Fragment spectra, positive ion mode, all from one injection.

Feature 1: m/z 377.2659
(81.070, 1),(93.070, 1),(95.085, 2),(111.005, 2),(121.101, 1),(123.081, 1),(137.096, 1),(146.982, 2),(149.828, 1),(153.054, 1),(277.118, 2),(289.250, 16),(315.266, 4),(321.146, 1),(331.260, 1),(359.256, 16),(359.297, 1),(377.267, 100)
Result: Likely formula C21H38O4 ([M+Na]+, ion C21H38NaO4+). Estimated probability 0.96. It comes off at 10.4 min.
Peaks: 377.267 C21H38NaO4+ (precursor) | 359.256 C21H36NaO3+ (loss of H2O) | 331.260 C20H36NaO2+ (loss of CH2O2) | 315.266 C20H36NaO+ (loss of CH2O3) | 289.250 C18H34NaO+ (loss of C3H4O3) | 153.054 C8H9O3+ | 137.096 C9H13O+ | 123.081 C8H11O+ | 121.101 C9H13+ | 111.005 C3H4NaO3+ | 95.085 C7H11+ | 93.070 C7H9+ | 81.070 C6H9+
Candidates for C21H38O4 [M+Na]+, with the chance of each: Rioprostil, CCCCC(C)(O)CC=CC1C(O)CC(=O)C1CCCCCCCO 0.12 | CCCCC(CC)CC(C)=CC1(CC)CC(CC)C(CC(=O)O)OO1 0.06 | none of these 0.82

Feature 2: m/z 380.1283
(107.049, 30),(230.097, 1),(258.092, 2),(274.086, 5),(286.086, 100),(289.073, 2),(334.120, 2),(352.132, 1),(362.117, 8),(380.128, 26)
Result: Likely formula C25H17NO3 ([M+H]+, ion C25H18NO3+). Estimated probability 0.88. It comes off at 9.1 min.
Peaks: 380.128 C25H18NO3+ (precursor) | 362.117 C25H16NO2+ (loss of H2O) | 286.086 C19H12NO2+ (loss of C6H6O) | 274.086 C18H12NO2+ | 107.049 C7H7O+

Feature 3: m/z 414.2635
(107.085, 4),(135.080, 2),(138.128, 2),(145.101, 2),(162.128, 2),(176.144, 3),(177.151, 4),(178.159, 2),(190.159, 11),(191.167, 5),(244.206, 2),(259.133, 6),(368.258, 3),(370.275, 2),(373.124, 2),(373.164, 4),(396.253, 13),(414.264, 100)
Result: The ion is C25H36NO4+. Estimated probability 0.96. It comes off at 6.4 min.
Peaks: 414.264 C25H36NO4+ (precursor) | 396.253 C25H34NO3+ (loss of H2O) | 370.275 C24H36NO2+ (loss of CO2) | 368.258 C24H34NO2+ (loss of CH2O2) | 259.133 C16H19O3+ | 244.206 C17H26N+ | 191.167 C13H21N+• | 190.159 C13H20N+ | 178.159 C12H20N+ | 177.151 C12H19N+• | 176.144 C12H18N+ | 162.128 C11H16N+ | 145.101 C11H13+ | 138.128 C9H16N+ | 135.080 C9H11O+ | 107.085 C8H11+

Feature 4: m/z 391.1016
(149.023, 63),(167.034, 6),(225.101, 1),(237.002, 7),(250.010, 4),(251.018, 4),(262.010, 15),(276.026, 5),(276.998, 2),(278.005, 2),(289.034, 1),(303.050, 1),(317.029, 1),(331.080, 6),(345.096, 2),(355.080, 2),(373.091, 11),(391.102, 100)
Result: Level 4: C19H19O9+. It comes off at 6.8 min.
Peaks: 391.102 C19H19O9+ (precursor) | 373.091 C19H17O8+ (loss of H2O) | 331.080 C17H15O7+ (loss of C2H4O2) | 251.018 C11H7O7+ | 167.034 C8H7O4+ | 149.023 C8H5O3+

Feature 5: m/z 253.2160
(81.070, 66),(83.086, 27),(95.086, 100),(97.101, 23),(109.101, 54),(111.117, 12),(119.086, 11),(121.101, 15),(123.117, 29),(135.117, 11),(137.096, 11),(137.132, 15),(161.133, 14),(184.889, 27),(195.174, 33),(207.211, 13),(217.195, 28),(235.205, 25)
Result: The ion is C16H29O2+. Likely class: Fatty Acyls. Estimated probability 1.00. It comes off at 10.6 min.
Peaks: 235.205 C16H27O+ (loss of H2O) | 217.195 C16H25+ (loss of 2 H2O) | 207.211 C15H27+ (loss of CH2O2) | 195.174 C13H23O+ (loss of C3H6O) | 137.132 C10H17+ | 137.096 C9H13O+ | 135.117 C10H15+ | 123.117 C9H15+ | 121.101 C9H13+ | 119.086 C9H11+ | 111.117 C8H15+ | 109.101 C8H13+ | 97.101 C7H13+ | 95.086 C7H11+ | 83.086 C6H11+ | 81.070 C6H9+

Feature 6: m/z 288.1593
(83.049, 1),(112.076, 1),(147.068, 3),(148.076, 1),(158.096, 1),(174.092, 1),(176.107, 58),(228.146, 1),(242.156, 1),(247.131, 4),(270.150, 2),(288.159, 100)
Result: The ion is C17H22NO3+. Estimated probability 1.00. It comes off at 6.3 min.
Peaks: 288.159 C17H22NO3+ (precursor) | 176.107 C11H14NO+

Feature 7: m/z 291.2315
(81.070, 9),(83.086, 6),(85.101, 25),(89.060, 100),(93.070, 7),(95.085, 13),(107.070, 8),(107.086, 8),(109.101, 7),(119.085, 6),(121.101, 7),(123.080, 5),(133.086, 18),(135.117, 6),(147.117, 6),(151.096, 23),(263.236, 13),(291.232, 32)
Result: The ion is C19H31O2+. Estimated probability 0.99. It comes off at 10.4 min.
Peaks: 291.232 C19H31O2+ (precursor) | 263.236 C18H31O+ (loss of CO) | 147.117 C11H15+ | 135.117 C10H15+ | 123.080 C8H11O+ | 121.101 C9H13+ | 119.085 C9H11+ | 109.101 C8H13+ | 107.086 C8H11+ | 95.085 C7H11+ | 93.070 C7H9+ | 85.101 C6H13+ | 83.086 C6H11+ | 81.070 C6H9+

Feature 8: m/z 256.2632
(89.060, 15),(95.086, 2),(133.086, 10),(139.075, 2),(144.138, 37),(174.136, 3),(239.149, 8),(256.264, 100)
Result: Likely formula C16H33NO ([M+H]+, ion C16H34NO+). Likely class: Fatty Acyls. Estimated probability 0.91. It comes off at 10.7 min.
Peaks: 256.264 C16H34NO+ (precursor) | 144.138 C8H18NO+ | 95.086 C7H11+
Candidates for C16H33NO [M+H]+, with the chance of each: N-octyloctanamide, CCCCCCCCNC(=O)CCCCCCC 0.17 | N-(6-methylheptyl)octanamide, CCCCCCCC(=O)NCCCCCC(C)C 0.03 | none of these 0.80

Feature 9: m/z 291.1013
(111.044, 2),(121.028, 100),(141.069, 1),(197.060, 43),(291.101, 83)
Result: Likely formula C19H14O3 ([M+H]+, ion C19H15O3+). Estimated probability 0.99. It comes off at 9.9 min.
Peaks: 291.101 C19H15O3+ (precursor) | 197.060 C13H9O2+ (loss of C6H6O) | 121.028 C7H5O2+
Candidates for C19H14O3 [M+H]+, with the chance of each: (4-hydroxyphenyl)-(4-phenoxyphenyl)methanone, O=C(c1ccc(O)cc1)c1ccc(Oc2ccccc2)cc1 0.13 | (2-hydroxyphenyl)-(4-phenoxyphenyl)methanone, O=C(c1ccc(Oc2ccccc2)cc1)c1ccccc1O 0.03 | (4-hydroxyphenyl)-[4-(4-hydroxyphenyl)phenyl]methanone, O=C(c1ccc(O)cc1)c1ccc(-c2ccc(O)cc2)cc1 0.03 | none of these 0.81

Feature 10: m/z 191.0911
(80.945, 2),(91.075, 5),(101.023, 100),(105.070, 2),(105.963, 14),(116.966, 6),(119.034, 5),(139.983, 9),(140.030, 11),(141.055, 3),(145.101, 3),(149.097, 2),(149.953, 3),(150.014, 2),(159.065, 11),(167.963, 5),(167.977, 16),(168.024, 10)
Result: Likely formula C8H14O5 ([M+H]+, ion C8H15O5+). Estimated probability 0.92. It comes off at 6.7 min.
Peaks: 159.065 C7H11O4+ (loss of CH4O) | 119.034 C4H7O4+ (loss of C4H8O) | 101.023 C4H5O3+ (loss of C4H10O2) | 91.075 C4H11O2+
Candidates for C8H14O5 [M+H]+, with the chance of each: 4-(3-methoxypropoxy)-4-oxobutanoic acid, COCCCOC(=O)CCC(=O)O 0.49 | 4-(2-methoxypropoxy)-4-oxobutanoic acid, COC(C)COC(=O)CCC(=O)O 0.07 | 4-(4-hydroxybutoxy)-4-oxobutanoic acid, O=C(O)CCC(=O)OCCCCO 0.06 | none of these 0.38

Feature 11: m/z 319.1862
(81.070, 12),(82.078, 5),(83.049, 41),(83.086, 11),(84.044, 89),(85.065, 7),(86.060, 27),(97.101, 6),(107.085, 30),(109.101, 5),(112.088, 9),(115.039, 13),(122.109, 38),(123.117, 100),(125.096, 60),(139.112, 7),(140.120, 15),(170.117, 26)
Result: Formula only (level 4): C14H26N2O6, [M+H]+. It comes off at 9.7 min.
Peaks: 170.117 C9H16NO2+ | 139.112 C9H15O+ | 125.096 C8H13O+ | 123.117 C9H15+ | 115.039 C5H7O3+ | 109.101 C8H13+ | 107.085 C8H11+ | 97.101 C7H13+ | 86.060 C4H8NO+ | 85.065 C5H9O+ | 84.044 C4H6NO+ | 83.086 C6H11+ | 83.049 C5H7O+ | 81.070 C6H9+

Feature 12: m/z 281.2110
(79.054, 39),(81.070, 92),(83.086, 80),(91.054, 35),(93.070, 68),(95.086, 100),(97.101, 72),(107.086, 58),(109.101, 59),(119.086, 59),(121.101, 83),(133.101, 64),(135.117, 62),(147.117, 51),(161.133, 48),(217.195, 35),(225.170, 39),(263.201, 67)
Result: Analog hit: Brassylic acid | O=C(O)CCCCCCCCCCCC(=O)O | [M+H-H2O]+ | delta +54.0470 | +C4H6. That gives C17H29O3+. The formula is firmer than the structure. It comes off at 10.1 min.
Peaks: 263.201 C17H27O2+ (loss of H2O) | 217.195 C16H25+ (loss of CH2O2 + H2O) | 161.133 C12H17+ | 147.117 C11H15+ | 135.117 C10H15+ | 133.101 C10H13+ | 121.101 C9H13+ | 119.086 C9H11+ | 109.101 C8H13+ | 107.086 C8H11+ | 97.101 C7H13+ | 95.086 C7H11+ | 93.070 C7H9+ | 91.054 C7H7+ | 83.086 C6H11+ | 81.070 C6H9+ | 79.054 C6H7+

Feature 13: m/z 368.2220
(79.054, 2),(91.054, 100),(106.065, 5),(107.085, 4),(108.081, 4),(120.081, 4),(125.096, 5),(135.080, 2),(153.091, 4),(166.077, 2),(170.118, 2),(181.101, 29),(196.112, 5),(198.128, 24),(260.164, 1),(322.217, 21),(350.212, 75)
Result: The ion is C23H30NO3+. Estimated probability 1.00. It comes off at 9.9 min.
Peaks: 350.212 C23H28NO2+ (loss of H2O) | 322.217 C22H28NO+ (loss of CH2O2) | 198.128 C14H16N+ | 196.112 C14H14N+ | 181.101 C14H13+ | 153.091 C9H13O2+ | 125.096 C8H13O+ | 120.081 C8H10N+ | 108.081 C7H10N+ | 106.065 C7H8N+ | 91.054 C7H7+

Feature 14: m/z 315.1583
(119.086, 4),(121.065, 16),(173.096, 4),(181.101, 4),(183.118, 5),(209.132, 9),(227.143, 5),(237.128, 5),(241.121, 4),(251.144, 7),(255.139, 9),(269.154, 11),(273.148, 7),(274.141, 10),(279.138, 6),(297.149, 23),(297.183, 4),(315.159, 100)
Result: The ion is C19H23O4+. Estimated probability 1.00. It comes off at 6.4 min.
Peaks: 315.159 C19H23O4+ (precursor) | 297.149 C19H21O3+ (loss of H2O) | 279.138 C19H19O2+ (loss of 2 H2O) | 273.148 C17H21O3+ (loss of C2H2O) | 269.154 C18H21O2+ (loss of CH2O2) | 255.139 C17H19O2+ (loss of C2H4O2) | 251.144 C18H19O+ (loss of CH2O2 + H2O) | 237.128 C17H17O+ (loss of C2H6O3) | 227.143 C16H19O+ (loss of C3H4O3) | 209.132 C16H17+ | 183.118 C14H15+ | 181.101 C14H13+ | 173.096 C12H13O+ | 121.065 C8H9O+ | 119.086 C9H11+

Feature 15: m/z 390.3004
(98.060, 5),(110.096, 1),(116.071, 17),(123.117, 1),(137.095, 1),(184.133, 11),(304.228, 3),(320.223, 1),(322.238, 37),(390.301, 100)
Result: Best ion formula, uncertain: C24H40NO3+. Estimated probability 0.84. It comes off at 7.1 min.
Peaks: 390.301 C24H40NO3+ (precursor) | 322.238 C19H32NO3+ (loss of C5H8) | 304.228 C19H30NO2+ (loss of C5H10O) | 184.133 C10H18NO2+ | 116.071 C5H10NO2+ | 98.060 C5H8NO+

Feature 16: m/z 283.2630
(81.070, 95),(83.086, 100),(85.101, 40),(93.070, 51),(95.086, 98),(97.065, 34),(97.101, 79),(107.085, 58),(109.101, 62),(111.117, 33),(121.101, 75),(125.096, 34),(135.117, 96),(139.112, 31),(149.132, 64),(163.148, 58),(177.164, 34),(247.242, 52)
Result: The ion is C18H35O2+. Estimated probability 1.00. It comes off at 10.7 min.
Peaks: 247.242 C18H31+ (loss of 2 H2O) | 149.132 C11H17+ | 139.112 C9H15O+ | 135.117 C10H15+ | 125.096 C8H13O+ | 121.101 C9H13+ | 111.117 C8H15+ | 109.101 C8H13+ | 107.085 C8H11+ | 97.101 C7H13+ | 97.065 C6H9O+ | 95.086 C7H11+ | 93.070 C7H9+ | 85.101 C6H13+ | 83.086 C6H11+ | 81.070 C6H9+

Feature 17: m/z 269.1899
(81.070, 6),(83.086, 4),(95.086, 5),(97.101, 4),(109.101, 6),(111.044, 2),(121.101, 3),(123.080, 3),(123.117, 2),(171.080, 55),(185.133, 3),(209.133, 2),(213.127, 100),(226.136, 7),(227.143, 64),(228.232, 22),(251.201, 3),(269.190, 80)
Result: The ion is C19H25O+. Estimated probability 0.99. It comes off at 10.8 min.
Peaks: 269.190 C19H25O+ (precursor) | 227.143 C16H19O+ (loss of C3H6) | 213.127 C15H17O+ (loss of C4H8) | 171.080 C12H11O+ (loss of C7H14) | 109.101 C8H13+ | 95.086 C7H11+ | 81.070 C6H9+
Candidates for C19H24O [M+H]+, with the chance of each: CC1CCCC2(C)C1=CC(=O)c1cc(C(C)C)ccc12 0.10 | none of these 0.90

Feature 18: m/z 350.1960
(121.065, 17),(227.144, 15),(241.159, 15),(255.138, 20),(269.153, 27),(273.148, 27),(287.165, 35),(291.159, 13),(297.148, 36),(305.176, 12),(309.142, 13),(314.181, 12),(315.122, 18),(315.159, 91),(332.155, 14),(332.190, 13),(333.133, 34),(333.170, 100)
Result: Not annotated. It comes off at 6.4 min.

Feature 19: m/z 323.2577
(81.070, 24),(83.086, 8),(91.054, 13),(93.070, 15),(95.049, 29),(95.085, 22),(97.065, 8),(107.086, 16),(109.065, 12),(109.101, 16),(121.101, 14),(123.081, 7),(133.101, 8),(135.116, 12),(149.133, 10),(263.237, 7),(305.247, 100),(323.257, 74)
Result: The ion is C20H35O3+. Estimated probability 1.00. It comes off at 10.4 min.
Peaks: 323.257 C20H35O3+ (precursor) | 305.247 C20H33O2+ (loss of H2O) | 263.237 C18H31O+ (loss of C2H4O2) | 149.133 C11H17+ | 135.116 C10H15+ | 133.101 C10H13+ | 123.081 C8H11O+ | 121.101 C9H13+ | 109.101 C8H13+ | 109.065 C7H9O+ | 107.086 C8H11+ | 97.065 C6H9O+ | 95.085 C7H11+ | 95.049 C6H7O+ | 93.070 C7H9+ | 91.054 C7H7+ | 83.086 C6H11+ | 81.070 C6H9+

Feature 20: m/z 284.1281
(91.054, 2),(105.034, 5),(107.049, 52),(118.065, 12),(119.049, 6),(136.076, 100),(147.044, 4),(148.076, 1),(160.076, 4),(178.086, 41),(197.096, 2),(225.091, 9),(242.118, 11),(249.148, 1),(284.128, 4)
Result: Likely formula C17H17NO3 ([M+H]+, ion C17H18NO3+). Estimated probability 0.86. It comes off at 6.4 min.
Peaks: 284.128 C17H18NO3+ (precursor) | 242.118 C15H16NO2+ (loss of C2H2O) | 225.091 C15H13O2+ (loss of C2H5NO) | 178.086 C10H12NO2+ | 160.076 C10H10NO+ | 147.044 C9H7O2+ | 136.076 C8H10NO+ | 119.049 C8H7O+ | 118.065 C8H8N+ | 107.049 C7H7O+ | 105.034 C7H5O+

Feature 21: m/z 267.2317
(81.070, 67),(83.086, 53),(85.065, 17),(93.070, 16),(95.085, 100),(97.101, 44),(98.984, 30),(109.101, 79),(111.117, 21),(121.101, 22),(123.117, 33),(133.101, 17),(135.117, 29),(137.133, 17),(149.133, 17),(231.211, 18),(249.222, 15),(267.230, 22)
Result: Level 3: related to FA 20:2, with -C3H6 (-42.0470 Da). Ion C17H31O2+, neutral C17H30O2. Likely change: C3H6 fewer (shorter chain). The scaffold is a hypothesis. It comes off at 10.5 min.
Peaks: 267.230 C17H31O2+ (precursor) | 249.222 C17H29O+ (loss of H2O) | 231.211 C17H27+ (loss of 2 H2O) | 149.133 C11H17+ | 137.133 C10H17+ | 135.117 C10H15+ | 133.101 C10H13+ | 123.117 C9H15+ | 121.101 C9H13+ | 111.117 C8H15+ | 109.101 C8H13+ | 97.101 C7H13+ | 95.085 C7H11+ | 93.070 C7H9+ | 85.065 C5H9O+ | 83.086 C6H11+ | 81.070 C6H9+

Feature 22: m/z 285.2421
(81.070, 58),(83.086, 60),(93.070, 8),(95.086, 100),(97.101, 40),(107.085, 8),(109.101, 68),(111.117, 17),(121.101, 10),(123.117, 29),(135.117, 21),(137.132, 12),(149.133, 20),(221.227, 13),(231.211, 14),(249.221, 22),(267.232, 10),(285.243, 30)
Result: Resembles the [M+H]+ spectrum of 8-hydroxy-8-(3-octyloxiran-2-yl)octanoic acid (CCCCCCCCC1OC1C(O)CCCCCCC(=O)O, m/z 315.2530); the precursor differs by -CH2O. So [M+H]+ of C17H32O3. Treat the relationship as a lead only. It comes off at 10.5 min.
Peaks: 285.243 C17H33O3+ (precursor) | 249.221 C17H29O+ (loss of 2 H2O) | 231.211 C17H27+ (loss of 3 H2O) | 221.227 C16H29+ (loss of CH2O2 + H2O) | 149.133 C11H17+ | 137.132 C10H17+ | 135.117 C10H15+ | 123.117 C9H15+ | 121.101 C9H13+ | 111.117 C8H15+ | 109.101 C8H13+ | 107.085 C8H11+ | 97.101 C7H13+ | 95.086 C7H11+ | 93.070 C7H9+ | 83.086 C6H11+ | 81.070 C6H9+

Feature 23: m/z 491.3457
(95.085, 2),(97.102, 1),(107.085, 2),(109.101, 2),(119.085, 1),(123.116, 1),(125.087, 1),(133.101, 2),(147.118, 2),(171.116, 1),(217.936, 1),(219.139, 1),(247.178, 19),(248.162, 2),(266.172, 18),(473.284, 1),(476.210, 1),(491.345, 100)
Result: Likely formula C26H48N2O5 ([M+Na]+, ion C26H48N2NaO5+). Estimated probability 0.92. It comes off at 10.0 min.
Peaks: 491.345 C26H48N2NaO5+ (precursor) | 266.172 C13H25NNaO3+ | 248.162 C13H23NNaO2+ | 247.178 C13H24N2NaO+ | 147.118 C11H15+ | 133.101 C10H13+ | 123.116 C9H15+ | 119.085 C9H11+ | 109.101 C8H13+ | 107.085 C8H11+ | 97.102 C7H13+ | 95.085 C7H11+

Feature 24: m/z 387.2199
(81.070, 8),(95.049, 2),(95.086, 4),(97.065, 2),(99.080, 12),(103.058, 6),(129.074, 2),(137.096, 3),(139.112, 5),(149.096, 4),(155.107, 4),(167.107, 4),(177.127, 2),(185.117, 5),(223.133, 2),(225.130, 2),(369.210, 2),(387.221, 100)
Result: The ion is best explained as C20H35O5S+. It comes off at 7.1 min.
Peaks: 387.221 C20H35O5S+ (precursor) | 369.210 C20H33O4S+ (loss of H2O) | 225.130 C13H21OS+ | 223.133 C13H19O3+ | 185.117 C10H17O3+ | 177.127 C12H17O+ | 167.107 C10H15O2+ | 155.107 C9H15O2+ | 149.096 C10H13O+ | 139.112 C9H15O+ | 137.096 C9H13O+ | 129.074 C7H13S+ | 103.058 C5H11S+ | 99.080 C6H11O+ | 97.065 C6H9O+ | 95.086 C7H11+ | 95.049 C6H7O+ | 81.070 C6H9+

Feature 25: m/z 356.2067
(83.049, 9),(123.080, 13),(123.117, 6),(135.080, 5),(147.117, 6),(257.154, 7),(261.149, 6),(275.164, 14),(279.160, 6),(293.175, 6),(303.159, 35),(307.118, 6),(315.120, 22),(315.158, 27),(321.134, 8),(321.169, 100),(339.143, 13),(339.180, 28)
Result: Likely formula C18H26O6 ([M+NH4]+, ion C18H30NO6+). Estimated probability 0.99. It comes off at 6.3 min.
Peaks: 339.180 C18H27O6+ (loss of NH3) | 321.169 C18H25O5+ (loss of H2O + NH3) | 303.159 C18H23O4+ (loss of 2 H2O + NH3) | 293.175 C17H25O4+ (loss of CH5NO2) | 279.160 C16H23O4+ (loss of C2H7NO2) | 275.164 C17H23O3+ (loss of CH7NO3) | 261.149 C16H21O3+ (loss of C2H9NO3) | 257.154 C17H21O2+ (loss of CH9NO4) | 147.117 C11H15+ | 135.080 C9H11O+ | 123.117 C9H15+ | 123.080 C8H11O+ | 83.049 C5H7O+

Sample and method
Source given for the study: environmental samples
Mass spectrometer: Q Exactive
Study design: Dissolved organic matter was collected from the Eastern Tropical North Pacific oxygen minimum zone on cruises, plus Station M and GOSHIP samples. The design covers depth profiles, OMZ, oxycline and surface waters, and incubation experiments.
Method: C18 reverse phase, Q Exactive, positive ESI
Extract: solid phase extraction (PPL), methanol
Material: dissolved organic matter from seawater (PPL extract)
Dataset: Lab ETNP 2017 and 2018
Keywords: DOM, marine metabolomes
